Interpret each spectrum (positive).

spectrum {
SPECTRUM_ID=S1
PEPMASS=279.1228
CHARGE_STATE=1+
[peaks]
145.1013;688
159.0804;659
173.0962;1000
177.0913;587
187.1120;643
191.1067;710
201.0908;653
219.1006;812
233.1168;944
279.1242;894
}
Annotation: Ion formula C15H19O5+; adduct and structure open. It comes off at 258 s.
Fragment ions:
  145.1013: C11H13+
  159.0804: C11H11O+
  173.0962: C12H13O+
  177.0913: C11H13O2+
  187.1120: C13H15O+ loss of C2H4O4
  191.1067: C12H15O2+ loss of C3H4O3
  201.0908: C13H13O2+ loss of C2H6O3
  233.1168: C14H17O3+ loss of CH2O2
  279.1242: precursor

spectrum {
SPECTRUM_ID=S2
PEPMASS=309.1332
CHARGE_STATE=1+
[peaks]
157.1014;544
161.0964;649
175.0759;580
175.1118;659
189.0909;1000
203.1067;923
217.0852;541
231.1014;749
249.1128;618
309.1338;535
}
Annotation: Ion C16H21O6+, likely [M+H]+ of C16H20O6; structure open. It comes off at 322 s.
Fragment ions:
  157.1014: C12H13+
  161.0964: C11H13O+
  175.0759: C11H11O2+
  175.1118: C12H15O+
  189.0909: C12H13O2+
  203.1067: C13H15O2+
  231.1014: C14H15O3+ loss of C2H6O3
  249.1128: C14H17O4+ loss of C2H4O2
  309.1338: precursor

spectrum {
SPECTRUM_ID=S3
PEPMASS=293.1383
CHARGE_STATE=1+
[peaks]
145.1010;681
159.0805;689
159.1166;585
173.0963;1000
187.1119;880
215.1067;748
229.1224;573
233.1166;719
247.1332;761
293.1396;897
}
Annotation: Ion formula C16H21O5+; adduct and structure open. It comes off at 307 s.
Fragment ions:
  145.1010: C11H13+
  159.0805: C11H11O+
  159.1166: C12H15+
  173.0963: C12H13O+
  187.1119: C13H15O+
  215.1067: C14H15O2+ loss of C2H6O3
  229.1224: C15H17O2+ loss of CH2O2 + H2O
  247.1332: C15H19O3+ loss of CH2O2
  293.1396: precursor

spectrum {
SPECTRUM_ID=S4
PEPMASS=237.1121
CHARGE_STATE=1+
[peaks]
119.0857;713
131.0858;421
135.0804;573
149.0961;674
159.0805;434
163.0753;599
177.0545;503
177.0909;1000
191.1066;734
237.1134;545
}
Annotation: Ion formula C13H17O4+; adduct and structure open. It comes off at 268 s.
Fragment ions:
  119.0857: C9H11+
  131.0858: C10H11+
  135.0804: C9H11O+
  149.0961: C10H13O+ loss of C3H4O3
  159.0805: C11H11O+ loss of C2H6O3
  163.0753: C10H11O2+ loss of C3H6O2
  177.0545: C10H9O3+ loss of C3H8O
  177.0909: C11H13O2+ loss of C2H4O2
  191.1066: C12H15O2+ loss of CH2O2
  237.1134: precursor

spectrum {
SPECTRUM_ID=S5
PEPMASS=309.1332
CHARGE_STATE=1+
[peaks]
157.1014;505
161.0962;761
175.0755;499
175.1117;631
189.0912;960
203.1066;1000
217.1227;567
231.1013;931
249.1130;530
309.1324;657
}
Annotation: Ion C16H21O6+, likely [M+H]+ of C16H20O6; structure open. It comes off at 305 s.
Fragment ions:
  157.1014: C12H13+
  161.0962: C11H13O+
  175.0755: C11H11O2+
  175.1117: C12H15O+
  189.0912: C12H13O2+
  203.1066: C13H15O2+
  217.1227: C14H17O2+ loss of C2H4O4
  231.1013: C14H15O3+ loss of C2H6O3
  249.1130: C14H17O4+ loss of C2H4O2
  309.1324: precursor

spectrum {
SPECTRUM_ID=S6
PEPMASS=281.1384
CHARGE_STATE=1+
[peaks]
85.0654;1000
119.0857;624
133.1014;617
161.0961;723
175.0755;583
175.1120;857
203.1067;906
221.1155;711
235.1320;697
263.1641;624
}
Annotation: Ion C15H21O5+, likely [M+H]+ of C15H20O5; structure open. It comes off at 299 s.
Fragment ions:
  85.0654: C5H9O+
  119.0857: C9H11+
  133.1014: C10H13+
  161.0961: C11H13O+
  175.0755: C11H11O2+
  175.1120: C12H15O+
  203.1067: C13H15O2+ loss of C2H6O3

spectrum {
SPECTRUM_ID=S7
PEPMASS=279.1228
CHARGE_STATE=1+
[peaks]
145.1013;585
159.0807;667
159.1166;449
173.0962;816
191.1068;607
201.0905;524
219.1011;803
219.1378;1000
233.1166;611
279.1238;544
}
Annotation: Ion formula C15H19O5+; adduct and structure open. It comes off at 316 s.
Fragment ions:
  145.1013: C11H13+
  159.0807: C11H11O+
  159.1166: C12H15+
  173.0962: C12H13O+
  191.1068: C12H15O2+ loss of C3H4O3
  201.0905: C13H13O2+ loss of C2H6O3
  219.1011: C13H15O3+ loss of C2H4O2
  279.1238: precursor

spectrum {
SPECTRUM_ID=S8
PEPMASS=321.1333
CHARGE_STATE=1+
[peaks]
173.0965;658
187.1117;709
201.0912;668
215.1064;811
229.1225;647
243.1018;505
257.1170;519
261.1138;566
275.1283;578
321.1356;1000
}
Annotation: Ion C17H21O6+, likely [M+H]+ of C17H20O6; structure open. It comes off at 267 s.
Fragment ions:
  173.0965: C12H13O+
  187.1117: C13H15O+
  201.0912: C13H13O2+
  215.1064: C14H15O2+
  229.1225: C15H17O2+ loss of C2H4O4
  243.1018: C15H15O3+ loss of C2H6O3
  257.1170: C16H17O3+ loss of CH2O2 + H2O
  275.1283: C16H19O4+ loss of CH2O2
  321.1356: precursor

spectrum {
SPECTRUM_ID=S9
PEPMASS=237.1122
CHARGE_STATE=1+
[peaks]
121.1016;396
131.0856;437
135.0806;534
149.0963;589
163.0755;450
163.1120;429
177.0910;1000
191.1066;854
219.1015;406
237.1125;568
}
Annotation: Level 3: related to the [M+H]+ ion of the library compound, CC(C(=O)O)=C1CCC2(C)CCC(=O)C(C)C2C1=O, with -C2H4 (-28.0313 Da). Ion C13H17O4+, neutral C13H16O4. The scaffold is a hypothesis. It comes off at 258 s.
Fragment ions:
  121.1016: C9H13+
  131.0856: C10H11+
  135.0806: C9H11O+
  149.0963: C10H13O+ loss of C3H4O3
  163.0755: C10H11O2+ loss of C3H6O2
  163.1120: C11H15O+ loss of C2H2O3
  177.0910: C11H13O2+ loss of C2H4O2
  191.1066: C12H15O2+ loss of CH2O2
  219.1015: C13H15O3+ loss of H2O
  237.1125: precursor

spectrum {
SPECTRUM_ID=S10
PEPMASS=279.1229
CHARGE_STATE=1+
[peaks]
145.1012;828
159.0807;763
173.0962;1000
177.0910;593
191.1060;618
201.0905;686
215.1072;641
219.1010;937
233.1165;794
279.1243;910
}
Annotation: Ion formula C15H19O5+; adduct and structure open. It comes off at 264 s.
Fragment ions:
  145.1012: C11H13+
  159.0807: C11H11O+
  173.0962: C12H13O+
  177.0910: C11H13O2+
  201.0905: C13H13O2+ loss of C2H6O3
  215.1072: C14H15O2+ loss of CH2O2 + H2O
  279.1243: precursor

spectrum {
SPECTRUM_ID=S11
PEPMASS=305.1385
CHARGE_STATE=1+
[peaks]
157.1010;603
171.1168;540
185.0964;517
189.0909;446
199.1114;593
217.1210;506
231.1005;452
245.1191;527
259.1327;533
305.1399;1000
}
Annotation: Ion formula C17H21O5+; adduct and structure open. It comes off at 295 s.
Fragment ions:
  157.1010: C12H13+
  171.1168: C13H15+
  185.0964: C13H13O+
  189.0909: C12H13O2+
  199.1114: C14H15O+
  259.1327: C16H19O3+ loss of CH2O2
  305.1399: precursor

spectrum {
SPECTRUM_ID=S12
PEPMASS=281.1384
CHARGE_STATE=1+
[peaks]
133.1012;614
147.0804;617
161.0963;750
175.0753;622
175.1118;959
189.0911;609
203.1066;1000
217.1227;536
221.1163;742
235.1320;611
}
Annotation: Ion C15H21O5+, likely [M+H]+ of C15H20O5; structure open. It comes off at 315 s.
Fragment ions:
  133.1012: C10H13+
  147.0804: C10H11O+
  161.0963: C11H13O+
  175.0753: C11H11O2+
  175.1118: C12H15O+
  189.0911: C12H13O2+ loss of C3H8O3
  203.1066: C13H15O2+ loss of C2H6O3
  217.1227: C14H17O2+ loss of CH2O2 + H2O

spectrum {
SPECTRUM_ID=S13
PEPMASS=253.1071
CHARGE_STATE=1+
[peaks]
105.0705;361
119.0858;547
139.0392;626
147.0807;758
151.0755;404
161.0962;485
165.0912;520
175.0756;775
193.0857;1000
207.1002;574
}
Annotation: Ion formula C13H17O5+; adduct and structure open. It comes off at 254 s.
Fragment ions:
  105.0705: C8H9+
  119.0858: C9H11+
  139.0392: C7H7O3+
  147.0807: C10H11O+
  151.0755: C9H11O2+
  161.0962: C11H13O+ loss of C2H4O4
  165.0912: C10H13O2+ loss of C3H4O3
  175.0756: C11H11O2+ loss of C2H6O3
  193.0857: C11H13O3+ loss of C2H4O2

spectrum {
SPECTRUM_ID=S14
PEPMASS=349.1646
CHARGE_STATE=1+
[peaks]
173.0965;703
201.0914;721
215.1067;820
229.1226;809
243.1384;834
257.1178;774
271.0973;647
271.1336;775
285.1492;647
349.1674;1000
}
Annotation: Ion C19H25O6+, likely [M+H]+ of C19H24O6; structure open. It comes off at 320 s.
Fragment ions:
  173.0965: C12H13O+
  201.0914: C13H13O2+
  215.1067: C14H15O2+
  229.1226: C15H17O2+
  243.1384: C16H19O2+
  257.1178: C16H17O3+ loss of C3H8O3
  271.0973: C16H15O4+ loss of C3H10O2
  271.1336: C17H19O3+ loss of C2H6O3
  285.1492: C18H21O3+ loss of CH2O2 + H2O
  349.1674: precursor

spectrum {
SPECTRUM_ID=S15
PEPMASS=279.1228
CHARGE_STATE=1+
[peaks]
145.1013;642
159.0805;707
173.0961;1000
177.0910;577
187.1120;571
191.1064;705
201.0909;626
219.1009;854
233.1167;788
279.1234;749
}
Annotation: Ion formula C15H19O5+; adduct and structure open. It comes off at 293 s.
Fragment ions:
  145.1013: C11H13+
  159.0805: C11H11O+
  173.0961: C12H13O+
  177.0910: C11H13O2+
  187.1120: C13H15O+ loss of C2H4O4
  191.1064: C12H15O2+ loss of C3H4O3
  201.0909: C13H13O2+ loss of C2H6O3
  233.1167: C14H17O3+ loss of CH2O2
  279.1234: precursor

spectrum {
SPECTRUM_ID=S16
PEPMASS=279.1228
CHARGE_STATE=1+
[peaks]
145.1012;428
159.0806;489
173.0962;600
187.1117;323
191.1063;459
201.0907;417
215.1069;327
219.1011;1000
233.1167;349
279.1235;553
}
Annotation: Ion formula C15H19O5+; adduct and structure open. It comes off at 303 s.
Fragment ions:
  145.1012: C11H13+
  159.0806: C11H11O+
  173.0962: C12H13O+
  187.1117: C13H15O+ loss of C2H4O4
  191.1063: C12H15O2+ loss of C3H4O3
  201.0907: C13H13O2+ loss of C2H6O3
  215.1069: C14H15O2+ loss of CH2O2 + H2O
  219.1011: C13H15O3+ loss of C2H4O2
  233.1167: C14H17O3+ loss of CH2O2
  279.1235: precursor

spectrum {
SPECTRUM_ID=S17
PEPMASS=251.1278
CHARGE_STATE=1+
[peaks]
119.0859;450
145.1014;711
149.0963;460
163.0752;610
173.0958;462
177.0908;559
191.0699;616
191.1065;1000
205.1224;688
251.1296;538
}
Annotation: Level 3: related to the [M+H]+ ion of parthenolide, C=C1C(=O)OC2C1CCC(C)=CCCC1(C)OC21, with +O -CH2 (+1.9793 Da). So [M+H]+ of C14H18O4. The link is tentative. It comes off at 304 s.
Fragment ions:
  119.0859: C9H11+
  145.1014: C11H13+
  149.0963: C10H13O+
  163.0752: C10H11O2+ loss of C4H8O2
  173.0958: C12H13O+ loss of C2H6O3
  177.0908: C11H13O2+ loss of C3H6O2
  191.0699: C11H11O3+ loss of C3H8O
  191.1065: C12H15O2+ loss of C2H4O2
  205.1224: C13H17O2+ loss of CH2O2
  251.1296: precursor

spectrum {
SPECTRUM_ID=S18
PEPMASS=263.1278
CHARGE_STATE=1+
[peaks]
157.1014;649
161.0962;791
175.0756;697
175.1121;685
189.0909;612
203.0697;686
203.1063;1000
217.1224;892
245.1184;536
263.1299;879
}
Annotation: Ion formula C15H19O4+; adduct and structure open. It comes off at 291 s.
Fragment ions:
  157.1014: C12H13+
  161.0962: C11H13O+
  175.0756: C11H11O2+ loss of C4H8O2
  175.1121: C12H15O+ loss of C3H4O3
  189.0909: C12H13O2+ loss of C3H6O2
  203.1063: C13H15O2+ loss of C2H4O2
  217.1224: C14H17O2+ loss of CH2O2
  245.1184: C15H17O3+ loss of H2O
  263.1299: precursor

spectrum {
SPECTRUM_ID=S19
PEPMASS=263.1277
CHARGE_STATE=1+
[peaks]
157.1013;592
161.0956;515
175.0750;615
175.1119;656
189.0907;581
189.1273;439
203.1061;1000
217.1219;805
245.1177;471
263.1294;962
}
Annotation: Ion formula C15H19O4+; adduct and structure open. It comes off at 286 s.
Fragment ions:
  157.1013: C12H13+
  161.0956: C11H13O+
  175.0750: C11H11O2+ loss of C4H8O2
  175.1119: C12H15O+ loss of C3H4O3
  189.0907: C12H13O2+ loss of C3H6O2
  189.1273: C13H17O+ loss of C2H2O3
  203.1061: C13H15O2+ loss of C2H4O2
  217.1219: C14H17O2+ loss of CH2O2
  245.1177: C15H17O3+ loss of H2O
  263.1294: precursor

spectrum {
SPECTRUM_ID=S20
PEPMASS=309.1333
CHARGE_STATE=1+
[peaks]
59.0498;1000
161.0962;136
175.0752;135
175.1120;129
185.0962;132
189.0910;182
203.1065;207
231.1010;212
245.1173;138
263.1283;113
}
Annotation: Ion C16H21O6+, likely [M+H]+ of C16H20O6; structure open. It comes off at 282 s.
Fragment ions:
  59.0498: C3H7O+
  161.0962: C11H13O+
  175.0752: C11H11O2+
  175.1120: C12H15O+
  185.0962: C13H13O+
  189.0910: C12H13O2+
  203.1065: C13H15O2+
  245.1173: C15H17O3+ loss of CH2O2 + H2O
  263.1283: C15H19O4+ loss of CH2O2

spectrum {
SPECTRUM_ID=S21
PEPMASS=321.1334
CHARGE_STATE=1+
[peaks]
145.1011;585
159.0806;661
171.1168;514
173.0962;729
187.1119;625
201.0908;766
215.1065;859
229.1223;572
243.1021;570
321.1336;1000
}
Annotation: Ion C17H21O6+, likely [M+H]+ of C17H20O6; structure open. It comes off at 292 s.
Fragment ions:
  145.1011: C11H13+
  159.0806: C11H11O+
  171.1168: C13H15+
  173.0962: C12H13O+
  187.1119: C13H15O+
  201.0908: C13H13O2+
  215.1065: C14H15O2+
  229.1223: C15H17O2+ loss of C2H4O4
  243.1021: C15H15O3+ loss of C2H6O3
  321.1336: precursor

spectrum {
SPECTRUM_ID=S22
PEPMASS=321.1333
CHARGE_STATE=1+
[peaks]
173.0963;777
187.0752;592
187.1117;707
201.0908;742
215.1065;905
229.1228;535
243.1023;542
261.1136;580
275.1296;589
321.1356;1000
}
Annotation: Ion C17H21O6+, likely [M+H]+ of C17H20O6; structure open. It comes off at 286 s.
Fragment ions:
  173.0963: C12H13O+
  187.0752: C12H11O2+
  187.1117: C13H15O+
  201.0908: C13H13O2+
  215.1065: C14H15O2+
  229.1228: C15H17O2+ loss of C2H4O4
  243.1023: C15H15O3+ loss of C2H6O3
  261.1136: C15H17O4+ loss of C2H4O2
  321.1356: precursor

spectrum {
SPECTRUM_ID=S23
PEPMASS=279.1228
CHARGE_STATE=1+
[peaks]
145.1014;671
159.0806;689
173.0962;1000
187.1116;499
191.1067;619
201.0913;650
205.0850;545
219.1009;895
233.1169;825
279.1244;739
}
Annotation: Ion formula C15H19O5+; adduct and structure open. It comes off at 288 s.
Fragment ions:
  145.1014: C11H13+
  159.0806: C11H11O+
  173.0962: C12H13O+
  187.1116: C13H15O+ loss of C2H4O4
  191.1067: C12H15O2+ loss of C3H4O3
  201.0913: C13H13O2+ loss of C2H6O3
  233.1169: C14H17O3+ loss of CH2O2
  279.1244: precursor

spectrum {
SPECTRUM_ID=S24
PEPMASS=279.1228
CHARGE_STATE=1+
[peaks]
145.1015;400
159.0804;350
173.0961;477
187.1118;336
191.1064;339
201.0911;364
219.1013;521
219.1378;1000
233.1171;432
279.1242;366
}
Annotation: Ion formula C15H19O5+; adduct and structure open. It comes off at 309 s.
Fragment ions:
  145.1015: C11H13+
  159.0804: C11H11O+
  173.0961: C12H13O+
  187.1118: C13H15O+ loss of C2H4O4
  191.1064: C12H15O2+ loss of C3H4O3
  201.0911: C13H13O2+ loss of C2H6O3
  219.1013: C13H15O3+ loss of C2H4O2
  233.1171: C14H17O3+ loss of CH2O2
  279.1242: precursor

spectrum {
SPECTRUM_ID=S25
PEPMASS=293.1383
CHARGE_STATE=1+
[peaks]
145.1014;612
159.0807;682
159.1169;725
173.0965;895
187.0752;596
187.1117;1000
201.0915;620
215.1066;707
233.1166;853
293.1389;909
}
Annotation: Ion formula C16H21O5+; adduct and structure open. It comes off at 295 s.
Fragment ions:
  145.1014: C11H13+
  159.0807: C11H11O+
  159.1169: C12H15+
  173.0965: C12H13O+
  187.0752: C12H11O2+
  187.1117: C13H15O+
  201.0915: C13H13O2+ loss of C3H8O3
  215.1066: C14H15O2+ loss of C2H6O3
  293.1389: precursor

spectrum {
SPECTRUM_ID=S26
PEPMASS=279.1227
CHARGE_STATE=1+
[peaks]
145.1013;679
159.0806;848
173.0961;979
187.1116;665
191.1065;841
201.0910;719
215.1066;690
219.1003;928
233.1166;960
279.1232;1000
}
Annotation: Ion formula C15H19O5+; adduct and structure open. It comes off at 270 s.
Fragment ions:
  145.1013: C11H13+
  159.0806: C11H11O+
  173.0961: C12H13O+
  187.1116: C13H15O+ loss of C2H4O4
  191.1065: C12H15O2+ loss of C3H4O3
  201.0910: C13H13O2+ loss of C2H6O3
  215.1066: C14H15O2+ loss of CH2O2 + H2O
  279.1232: precursor

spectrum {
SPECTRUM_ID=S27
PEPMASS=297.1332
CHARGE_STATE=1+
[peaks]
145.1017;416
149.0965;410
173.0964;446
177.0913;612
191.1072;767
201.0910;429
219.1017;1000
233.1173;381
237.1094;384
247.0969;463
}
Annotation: Ion C15H21O6+, likely [M+H]+ of C15H20O6; structure open. It comes off at 301 s.
Fragment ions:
  145.1017: C11H13+
  149.0965: C10H13O+
  173.0964: C12H13O+
  177.0913: C11H13O2+
  191.1072: C12H15O2+
  201.0910: C13H13O2+ loss of C2H8O4
  219.1017: C13H15O3+ loss of C2H6O3
  233.1173: C14H17O3+ loss of CH2O2 + H2O
  247.0969: C14H15O4+ loss of CH6O2

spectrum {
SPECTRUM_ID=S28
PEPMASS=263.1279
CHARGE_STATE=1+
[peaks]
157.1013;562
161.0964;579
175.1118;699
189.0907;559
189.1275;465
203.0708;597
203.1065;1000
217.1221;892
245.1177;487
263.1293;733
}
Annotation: Ion formula C15H19O4+; adduct and structure open. It comes off at 303 s.
Fragment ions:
  157.1013: C12H13+
  161.0964: C11H13O+
  175.1118: C12H15O+ loss of C3H4O3
  189.0907: C12H13O2+ loss of C3H6O2
  189.1275: C13H17O+ loss of C2H2O3
  203.0708: C12H11O3+ loss of C3H8O
  203.1065: C13H15O2+ loss of C2H4O2
  217.1221: C14H17O2+ loss of CH2O2
  245.1177: C15H17O3+ loss of H2O
  263.1293: precursor

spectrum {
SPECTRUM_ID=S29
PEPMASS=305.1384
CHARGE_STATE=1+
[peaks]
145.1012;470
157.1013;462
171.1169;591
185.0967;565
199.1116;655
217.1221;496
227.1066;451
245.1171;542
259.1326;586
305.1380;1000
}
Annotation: Ion formula C17H21O5+; adduct and structure open. It comes off at 314 s.
Fragment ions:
  145.1012: C11H13+
  157.1013: C12H13+
  171.1169: C13H15+
  185.0967: C13H13O+
  199.1116: C14H15O+
  217.1221: C14H17O2+ loss of C3H4O3
  227.1066: C15H15O2+ loss of C2H6O3
  245.1171: C15H17O3+ loss of C2H4O2
  259.1326: C16H19O3+ loss of CH2O2
  305.1380: precursor

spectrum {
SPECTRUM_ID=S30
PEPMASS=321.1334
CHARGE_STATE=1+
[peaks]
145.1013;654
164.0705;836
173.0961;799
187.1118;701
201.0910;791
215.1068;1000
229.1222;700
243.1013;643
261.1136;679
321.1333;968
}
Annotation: Ion formula C17H21O6+; adduct and structure open. It comes off at 310 s.
Fragment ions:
  145.1013: C11H13+
  173.0961: C12H13O+
  187.1118: C13H15O+
  201.0910: C13H13O2+
  215.1068: C14H15O2+
  229.1222: C15H17O2+ loss of C2H4O4
  243.1013: C15H15O3+ loss of C2H6O3
  261.1136: C15H17O4+ loss of C2H4O2
  321.1333: precursor

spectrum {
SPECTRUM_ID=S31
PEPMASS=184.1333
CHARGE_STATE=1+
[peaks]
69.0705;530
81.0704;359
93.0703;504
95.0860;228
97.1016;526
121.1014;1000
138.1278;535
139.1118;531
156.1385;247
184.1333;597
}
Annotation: Ion formula C10H18NO2+; adduct and structure open. It comes off at 256 s.
Fragment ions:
  69.0705: C5H9+
  81.0704: C6H9+
  93.0703: C7H9+ loss of C3H9NO2
  95.0860: C7H11+ loss of C3H7NO2
  97.1016: C7H13+ loss of C3H5NO2
  121.1014: C9H13+ loss of CH5NO2
  138.1278: C9H16N+ loss of CH2O2
  139.1118: C9H15O+ loss of CH3NO
  156.1385: C9H18NO+ loss of CO
  184.1333: precursor
Structure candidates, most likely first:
  azacycloundecane-2,11-dione, O=C1CCCCCCCCC(=O)N1 as [M+H]+, p=0.05
  10-amino-10-oxodecanoic acid, NC(=O)CCCCCCCCC(=O)O as [M+H-H2O]+, p=0.05
  other, p=0.90

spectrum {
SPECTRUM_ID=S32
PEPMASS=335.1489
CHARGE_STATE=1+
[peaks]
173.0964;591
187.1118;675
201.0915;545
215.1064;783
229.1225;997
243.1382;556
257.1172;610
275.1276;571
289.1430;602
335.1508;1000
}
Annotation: Ion C18H23O6+, likely [M+H]+ of C18H22O6; structure open. It comes off at 321 s.
Fragment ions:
  173.0964: C12H13O+
  187.1118: C13H15O+
  201.0915: C13H13O2+
  215.1064: C14H15O2+
  229.1225: C15H17O2+
  243.1382: C16H19O2+ loss of C2H4O4
  257.1172: C16H17O3+ loss of C2H6O3
  275.1276: C16H19O4+ loss of C2H4O2
  335.1508: precursor

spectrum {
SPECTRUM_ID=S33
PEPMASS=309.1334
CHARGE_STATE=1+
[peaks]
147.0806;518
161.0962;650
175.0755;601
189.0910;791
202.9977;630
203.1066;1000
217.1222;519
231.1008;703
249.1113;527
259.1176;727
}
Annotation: Ion C16H21O6+, likely [M+H]+ of C16H20O6; structure open. It comes off at 299 s.
Fragment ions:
  147.0806: C10H11O+
  161.0962: C11H13O+
  175.0755: C11H11O2+
  189.0910: C12H13O2+
  203.1066: C13H15O2+
  217.1222: C14H17O2+ loss of C2H4O4
  259.1176: C12H19O6+ loss of C4H2

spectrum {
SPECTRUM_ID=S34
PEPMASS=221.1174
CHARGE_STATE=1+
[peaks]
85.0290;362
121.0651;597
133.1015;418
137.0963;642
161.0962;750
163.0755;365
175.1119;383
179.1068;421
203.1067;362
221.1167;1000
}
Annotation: Ion formula C13H17O3+; adduct and structure open. It comes off at 318 s.
Fragment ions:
  85.0290: C4H5O2+
  121.0651: C8H9O+
  133.1015: C10H13+ loss of C3H4O3
  137.0963: C9H13O+ loss of C4H4O2
  161.0962: C11H13O+ loss of C2H4O2
  163.0755: C10H11O2+ loss of C3H6O
  175.1119: C12H15O+ loss of CH2O2
  179.1068: C11H15O2+ loss of C2H2O
  203.1067: C13H15O2+ loss of H2O
  221.1167: precursor

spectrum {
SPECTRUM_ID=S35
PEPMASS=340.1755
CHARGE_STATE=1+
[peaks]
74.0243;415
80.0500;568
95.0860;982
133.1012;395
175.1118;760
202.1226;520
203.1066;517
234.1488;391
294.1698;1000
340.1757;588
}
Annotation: Ion C17H26NO6+, likely [M+H]+ of C17H25NO6; structure open. Class: Carboxylic acids and derivatives. It comes off at 259 s.
Fragment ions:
  74.0243: C2H4NO2+
  80.0500: C5H6N+
  95.0860: C7H11+
  133.1012: C10H13+
  175.1118: C12H15O+
  202.1226: C13H16NO+
  203.1066: C13H15O2+
  234.1488: C14H20NO2+
  294.1698: C16H24NO4+ loss of CH2O2
  340.1757: precursor

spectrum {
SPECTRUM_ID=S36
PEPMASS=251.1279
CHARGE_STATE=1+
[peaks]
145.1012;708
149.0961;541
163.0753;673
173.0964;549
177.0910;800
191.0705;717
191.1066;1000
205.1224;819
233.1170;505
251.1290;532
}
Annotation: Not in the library, but it fragments like parthenolide (C=C1C(=O)OC2C1CCC(C)=CCCC1(C)OC21) offset by +1.9793 = +O -CH2. Formula C14H18O4, [M+H]+. The scaffold is a hypothesis. It comes off at 296 s.
Fragment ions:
  145.1012: C11H13+
  149.0961: C10H13O+
  163.0753: C10H11O2+ loss of C4H8O2
  173.0964: C12H13O+ loss of C2H6O3
  177.0910: C11H13O2+ loss of C3H6O2
  191.0705: C11H11O3+ loss of C3H8O
  191.1066: C12H15O2+ loss of C2H4O2
  205.1224: C13H17O2+ loss of CH2O2
  233.1170: C14H17O3+ loss of H2O
  251.1290: precursor

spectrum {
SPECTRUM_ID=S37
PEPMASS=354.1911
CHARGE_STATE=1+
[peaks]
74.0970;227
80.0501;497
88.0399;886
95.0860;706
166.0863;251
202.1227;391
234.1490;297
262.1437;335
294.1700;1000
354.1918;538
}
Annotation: Ion C18H28NO6+, likely [M+H]+ of C18H27NO6; structure open. It comes off at 253 s.
Fragment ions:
  74.0970: C4H12N+
  80.0501: C5H6N+
  88.0399: C3H6NO2+
  95.0860: C7H11+
  166.0863: C9H12NO2+
  202.1227: C13H16NO+
  234.1490: C14H20NO2+
  262.1437: C15H20NO3+ loss of C3H8O3
  294.1700: C16H24NO4+ loss of C2H4O2
  354.1918: precursor
Structure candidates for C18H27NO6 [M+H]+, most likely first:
  COC(=O)CC1C(C(C)=CC=CC(C)C(=O)OC)CNC1C(=O)OC (in silico), p=0.14
  other, p=0.86

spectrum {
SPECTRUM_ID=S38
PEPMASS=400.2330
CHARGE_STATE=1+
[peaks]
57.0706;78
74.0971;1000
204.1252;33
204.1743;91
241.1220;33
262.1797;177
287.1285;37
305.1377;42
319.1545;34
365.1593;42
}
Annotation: Unassigned. It comes off at 308 s.

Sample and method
Source given for the study: environmental samples
Instrument: Q Exactive HF
Preparation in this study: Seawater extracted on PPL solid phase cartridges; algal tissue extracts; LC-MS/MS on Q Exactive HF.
Material: seawater dissolved organic matter
Setting: kelp forest site 1
Extract: PPL solid phase extraction
Water position: Mid_water
Project: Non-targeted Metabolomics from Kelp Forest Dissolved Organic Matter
